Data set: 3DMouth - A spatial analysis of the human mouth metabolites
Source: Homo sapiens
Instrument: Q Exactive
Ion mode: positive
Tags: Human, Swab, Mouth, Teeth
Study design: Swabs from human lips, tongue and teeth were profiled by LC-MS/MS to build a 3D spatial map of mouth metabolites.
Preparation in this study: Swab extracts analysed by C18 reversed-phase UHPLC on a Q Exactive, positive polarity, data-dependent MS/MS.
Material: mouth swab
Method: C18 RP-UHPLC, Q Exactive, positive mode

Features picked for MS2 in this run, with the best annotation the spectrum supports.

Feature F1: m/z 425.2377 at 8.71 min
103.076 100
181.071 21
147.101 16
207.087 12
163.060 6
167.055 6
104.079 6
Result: Not annotated.

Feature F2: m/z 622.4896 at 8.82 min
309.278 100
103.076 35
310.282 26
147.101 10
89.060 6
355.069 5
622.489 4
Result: Ion C33H68NO9+, likely [M+NH4]+ of C33H64O9; structure open. Class: Fatty Acyls.
Peak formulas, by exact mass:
622.489 C33H68NO9+ precursor
309.278 C20H37O2+
147.101 C7H15O3+
103.076 C5H11O2+
Structure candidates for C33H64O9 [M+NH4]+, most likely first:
CCCCCCCCC=CCCCCCCCC(=O)OCCOCCOCCOCCOCCOCCOCCOC (in silico) 0.17
something else 0.83

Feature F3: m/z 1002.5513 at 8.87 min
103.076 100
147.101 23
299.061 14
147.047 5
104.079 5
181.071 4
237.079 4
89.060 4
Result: Unassigned.

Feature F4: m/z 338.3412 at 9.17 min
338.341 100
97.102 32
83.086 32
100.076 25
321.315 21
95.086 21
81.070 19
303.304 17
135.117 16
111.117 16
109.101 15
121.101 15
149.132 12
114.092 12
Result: Ion C22H44NO+, likely [M+H]+ of C22H43NO; structure open. Class: Fatty Acyls.
Peak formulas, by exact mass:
338.341 C22H44NO+ precursor
321.315 C22H41O+ (NH3 lost)
303.304 C22H39+ (H2O + NH3 lost)
149.132 C11H17+
135.117 C10H15+
121.101 C9H13+
114.092 C6H12NO+
111.117 C8H15+
109.101 C8H13+
100.076 C5H10NO+
97.102 C7H13+
95.086 C7H11+
83.086 C6H11+
81.070 C6H9+

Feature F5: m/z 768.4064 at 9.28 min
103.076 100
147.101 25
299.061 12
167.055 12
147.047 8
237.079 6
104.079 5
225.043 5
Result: Not annotated.

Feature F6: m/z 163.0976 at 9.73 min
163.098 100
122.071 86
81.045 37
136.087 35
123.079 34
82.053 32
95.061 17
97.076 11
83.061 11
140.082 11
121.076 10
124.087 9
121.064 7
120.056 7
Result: Ion formula C8H11N4+; adduct and structure open.
Peak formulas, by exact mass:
163.098 C8H11N4+ precursor
136.087 C7H10N3+ (HCN lost)
124.087 C6H10N3+ (C2HN lost)
123.079 C6H9N3+•
122.071 C6H8N3+ (C2H3N lost)
121.076 C7H9N2+ (CH2N2 lost)
120.056 C6H6N3+ (C2H5N lost)
97.076 C5H9N2+ (C3H2N2 lost)
95.061 C5H7N2+ (C3H4N2 lost)
83.061 C4H7N2+ (C4H4N2 lost)
81.045 C4H5N2+ (C4H6N2 lost)

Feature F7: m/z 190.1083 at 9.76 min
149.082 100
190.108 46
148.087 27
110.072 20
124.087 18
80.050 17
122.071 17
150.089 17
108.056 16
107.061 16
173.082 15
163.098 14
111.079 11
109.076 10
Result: Ion formula C9H12N5+; adduct and structure open.
Peak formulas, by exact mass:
190.108 C9H12N5+ precursor
173.082 C9H9N4+ (NH3 lost)
163.098 C8H11N4+ (HCN lost)
149.082 C7H9N4+ (C2H3N lost)
148.087 C8H10N3+ (CH2N2 lost)
124.087 C6H10N3+ (C3H2N2 lost)
122.071 C6H8N3+ (C3H4N2 lost)
110.072 C5H8N3+ (C4H4N2 lost)
109.076 C6H9N2+ (C3H3N3 lost)
108.056 C5H6N3+ (C4H6N2 lost)
107.061 C6H7N2+ (C3H5N3 lost)
80.050 C5H6N+

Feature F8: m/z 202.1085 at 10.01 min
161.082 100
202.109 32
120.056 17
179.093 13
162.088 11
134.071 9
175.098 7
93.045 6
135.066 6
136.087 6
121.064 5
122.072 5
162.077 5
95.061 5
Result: Ion formula C10H12N5+; adduct and structure open.
Peak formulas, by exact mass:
202.109 C10H12N5+ precursor
175.098 C9H11N4+ (HCN lost)
162.077 C7H8N5+ (C3H4 lost)
161.082 C8H9N4+ (C2H3N lost)
136.087 C7H10N3+ (C3H2N2 lost)
135.066 C6H7N4+ (C4H5N lost)
134.071 C7H8N3+ (C3H4N2 lost)
122.072 C6H8N3+ (C4H4N2 lost)
120.056 C6H6N3+ (C4H6N2 lost)
95.061 C5H7N2+
93.045 C5H5N2+

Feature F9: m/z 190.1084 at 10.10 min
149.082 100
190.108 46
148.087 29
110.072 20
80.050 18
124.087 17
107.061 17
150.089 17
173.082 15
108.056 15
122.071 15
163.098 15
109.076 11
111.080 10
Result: Ion formula C9H12N5+; adduct and structure open.
Peak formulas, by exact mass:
190.108 C9H12N5+ precursor
173.082 C9H9N4+ (NH3 lost)
163.098 C8H11N4+ (HCN lost)
149.082 C7H9N4+ (C2H3N lost)
148.087 C8H10N3+ (CH2N2 lost)
124.087 C6H10N3+ (C3H2N2 lost)
122.071 C6H8N3+ (C3H4N2 lost)
110.072 C5H8N3+ (C4H4N2 lost)
109.076 C6H9N2+ (C3H3N3 lost)
108.056 C5H6N3+ (C4H6N2 lost)
107.061 C6H7N2+ (C3H5N3 lost)
80.050 C5H6N+

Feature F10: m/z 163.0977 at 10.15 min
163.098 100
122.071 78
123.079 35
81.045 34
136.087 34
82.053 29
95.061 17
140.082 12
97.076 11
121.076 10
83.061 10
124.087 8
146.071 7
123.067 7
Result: Ion formula C8H11N4+; adduct and structure open.
Peak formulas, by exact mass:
163.098 C8H11N4+ precursor
146.071 C8H8N3+ (NH3 lost)
136.087 C7H10N3+ (HCN lost)
124.087 C6H10N3+ (C2HN lost)
123.079 C6H9N3+•
123.067 C5H7N4+ (C3H4 lost)
122.071 C6H8N3+ (C2H3N lost)
121.076 C7H9N2+ (CH2N2 lost)
97.076 C5H9N2+ (C3H2N2 lost)
95.061 C5H7N2+ (C3H4N2 lost)
83.061 C4H7N2+ (C4H4N2 lost)
81.045 C4H5N2+ (C4H6N2 lost)

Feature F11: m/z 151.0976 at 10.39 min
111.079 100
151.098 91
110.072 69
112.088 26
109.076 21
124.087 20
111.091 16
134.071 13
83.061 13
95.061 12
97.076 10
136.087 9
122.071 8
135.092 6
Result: Ion formula C7H11N4+; adduct and structure open.
Peak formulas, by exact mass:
151.098 C7H11N4+ precursor
134.071 C7H8N3+ (NH3 lost)
124.087 C6H10N3+ (HCN lost)
122.071 C6H8N3+ (CH3N lost)
112.088 C5H10N3+ (C2HN lost)
111.091 C6H11N2+ (CN2 lost)
110.072 C5H8N3+ (C2H3N lost)
109.076 C6H9N2+ (CH2N2 lost)
97.076 C5H9N2+ (C2H2N2 lost)
95.061 C5H7N2+ (C2H4N2 lost)
83.061 C4H7N2+ (C3H4N2 lost)

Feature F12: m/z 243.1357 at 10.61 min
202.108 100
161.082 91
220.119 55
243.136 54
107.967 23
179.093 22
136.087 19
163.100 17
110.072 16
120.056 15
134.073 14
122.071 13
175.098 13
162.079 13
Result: Ion formula C12H15N6+; adduct and structure open. This ion alone may not settle the call.
Peak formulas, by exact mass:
243.136 C12H15N6+ precursor
202.108 C10H12N5+ (C2H3N lost)
175.098 C9H11N4+ (C3H4N2 lost)
161.082 C8H9N4+ (C4H6N2 lost)
136.087 C7H10N3+
122.071 C6H8N3+
120.056 C6H6N3+
110.072 C5H8N3+

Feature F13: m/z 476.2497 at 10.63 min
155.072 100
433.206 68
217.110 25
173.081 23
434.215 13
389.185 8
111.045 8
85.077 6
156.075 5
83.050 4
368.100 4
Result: No confident match or formula.

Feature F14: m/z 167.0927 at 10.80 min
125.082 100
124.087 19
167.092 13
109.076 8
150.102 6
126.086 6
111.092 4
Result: Ion C7H11N4O+, likely [M+H]+ of C7H10N4O; structure open.
Peak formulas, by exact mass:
167.092 C7H11N4O+ precursor
125.082 C5H9N4+ (C2H2O lost)
124.087 C6H10N3+ (HNCO lost)
111.092 C6H11N2+ (CN2O lost)
109.076 C6H9N2+ (CH2N2O lost)
Structure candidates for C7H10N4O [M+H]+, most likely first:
CC(=O)Nc1nc(C)nc(C)n1 (in silico) 0.06
CC(=O)Nc1nnc(C)c(C)n1 (in silico) 0.05
N-[6-(methylamino)pyrimidin-4-yl]acetamide, CNc1cc(NC(C)=O)ncn1 0.04
something else 0.85

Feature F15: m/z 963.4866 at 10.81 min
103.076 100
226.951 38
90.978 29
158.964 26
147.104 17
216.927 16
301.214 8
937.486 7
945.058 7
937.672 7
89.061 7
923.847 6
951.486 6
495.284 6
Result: No annotation.

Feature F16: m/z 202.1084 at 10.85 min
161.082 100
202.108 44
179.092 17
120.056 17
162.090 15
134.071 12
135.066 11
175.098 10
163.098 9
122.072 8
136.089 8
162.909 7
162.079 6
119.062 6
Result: Ion formula C10H12N5+; adduct and structure open.
Peak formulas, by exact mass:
202.108 C10H12N5+ precursor
175.098 C9H11N4+ (HCN lost)
163.098 C8H11N4+ (C2HN lost)
162.090 C8H10N4+•
161.082 C8H9N4+ (C2H3N lost)
135.066 C6H7N4+ (C4H5N lost)
134.071 C7H8N3+ (C3H4N2 lost)
122.072 C6H8N3+ (C4H4N2 lost)
120.056 C6H6N3+ (C4H6N2 lost)

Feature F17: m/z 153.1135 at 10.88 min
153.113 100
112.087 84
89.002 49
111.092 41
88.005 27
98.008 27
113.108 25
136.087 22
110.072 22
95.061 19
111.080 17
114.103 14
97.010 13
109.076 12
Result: Ion formula C7H13N4+; adduct and structure open.
Peak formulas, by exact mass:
153.113 C7H13N4+ precursor
136.087 C7H10N3+ (NH3 lost)
114.103 C5H12N3+ (C2HN lost)
113.108 C6H13N2+ (CN2 lost)
112.087 C5H10N3+ (C2H3N lost)
111.092 C6H11N2+ (CH2N2 lost)
110.072 C5H8N3+ (C2H5N lost)
109.076 C6H9N2+ (CH4N2 lost)
95.061 C5H7N2+ (C2H6N2 lost)

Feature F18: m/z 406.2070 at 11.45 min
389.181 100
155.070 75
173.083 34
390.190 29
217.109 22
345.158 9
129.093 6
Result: Ion formula C18H32NO9+; adduct and structure open. Class: Carboxylic acids and derivatives.
Peak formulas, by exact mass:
390.190 C18H30O9+•
389.181 C18H29O9+ (NH3 lost)
217.109 C13H15NO2+•
173.083 C11H11NO+•
